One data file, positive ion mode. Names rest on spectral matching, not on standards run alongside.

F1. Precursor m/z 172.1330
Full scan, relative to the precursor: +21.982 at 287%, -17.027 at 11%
47.9747 (53)
67.0542 (100) = C5H7+ (C4H11NO2 lost)
72.0446 (51) = C3H6NO+ (C6H12O lost)
109.1013 (83) = C8H13+ (CH5NO2 lost)
117.8856 (53)
148.9824 (46)
The ion is C9H18NO2+. Retention 11.7 min. CE 50.
Structure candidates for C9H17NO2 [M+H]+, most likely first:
  0.20 1-Amino-4-ethylcyclohexanecarboxylic acid, CCC1CCC(N)(C(=O)O)CC1
  0.04 gabapentin, NCC1(CC(=O)O)CCCCC1
  0.76 not listed

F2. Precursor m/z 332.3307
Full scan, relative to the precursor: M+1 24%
58.0651 (38) = C3H8N+
91.0541 (100) = C7H7+
240.2684 (21) = C16H34N+ (C7H8 lost)
332.3307 (56) = C23H42N+ precursor
The ion is C23H42N+. Retention 11.7 min. CE 50.

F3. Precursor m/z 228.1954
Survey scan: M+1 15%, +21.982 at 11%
55.0541 (16) = C4H7+ (C9H19NO2 lost)
70.0650 (100) = C4H8N+ (C9H18O2 lost)
81.0699 (16) = C6H9+ (C7H17NO2 lost)
114.9067 (13)
124.0766 (14) = C7H10NO+ (C6H16O lost)
131.9499 (13)
141.1021 (20)
169.0974 (18)
201.9912 (12)
The ion is C13H26NO2+. Retention 11.7 min. CE 50.

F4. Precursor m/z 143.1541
47.9530 (17)
55.0541 (21) = C4H7+ (C4H12N2 lost)
72.0807 (20) = C4H10N+ (C4H9N lost)
100.1120 (100) = C6H14N+ (C2H5N lost)
126.0533 (16)
Ion C8H19N2+, likely [M+H]+ of C8H18N2; structure open. Retention 11.7 min. CE 50.
Structure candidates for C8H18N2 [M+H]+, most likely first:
  0.15 2,3,5,6-tetramethylpiperazine, CC1NC(C)C(C)NC1C
  0.85 not listed

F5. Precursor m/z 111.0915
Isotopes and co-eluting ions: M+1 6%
42.0338 (1) = C2H4N+ (C4H7N lost)
43.0541 (1) = C3H7+ (C3H4N2 lost)
70.0651 (20) = C4H8N+ (C2H3N lost)
111.0916 (100) = C6H11N2+ precursor
The ion is C6H11N2+. Retention 11.7 min. CE 50.

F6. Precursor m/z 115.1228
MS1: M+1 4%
44.0495 (4)
55.0541 (22) = C4H7+ (C2H8N2 lost)
70.0652 (9) = C4H8N+ (C2H7N lost)
72.0807 (100) = C4H10N+ (C2H5N lost)
115.1233 (9) = C6H15N2+ precursor
Ion C6H15N2+, likely [M+H]+ of C6H14N2; structure open. Retention 11.7 min. CE 50.
Structure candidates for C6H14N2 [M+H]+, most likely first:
  0.05 2,4,5-trimethylimidazolidine, CC1NC(C)C(C)N1
  0.04 2-methyl-1,3-diazepane, CC1NCCCCN1
  0.04 N'-ethenylbutane-1,4-diamine, C=CNCCCCN
  0.03 2-(aziridin-1-yl)-2-methylpropan-1-amine, CC(C)(CN)N1CC1
  0.84 not listed

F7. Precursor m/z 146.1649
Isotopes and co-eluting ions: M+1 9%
58.0652 (10) = C3H8N+ (C4H12N2 lost)
72.0807 (100) = C4H10N+ from *CCCCN
75.0918 (4) = C3H11N2+ (C4H9N lost)
84.0810 (8)
112.1125 (17)
129.1389 (8) = C7H17N2+ (NH3 lost)
146.1658 (9) = C7H20N3+ precursor
Neutral formula C7H19N3 ([M+H]+); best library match spermidine, SMILES NCCCCNCCCN. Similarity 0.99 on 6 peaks. Retention 11.7 min. CE 50.

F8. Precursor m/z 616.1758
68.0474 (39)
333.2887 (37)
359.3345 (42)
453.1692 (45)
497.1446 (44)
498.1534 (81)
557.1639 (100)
No confident match or formula. Retention 11.8 min. CE 50.

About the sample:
Source: Homo sapiens (uninfected)
Acquired on: Thermo Orbitrap Exploris 240
Time: 8 h
Material: red blood cells
Treatment: vehicle (DMSO)
Health: uninfected
This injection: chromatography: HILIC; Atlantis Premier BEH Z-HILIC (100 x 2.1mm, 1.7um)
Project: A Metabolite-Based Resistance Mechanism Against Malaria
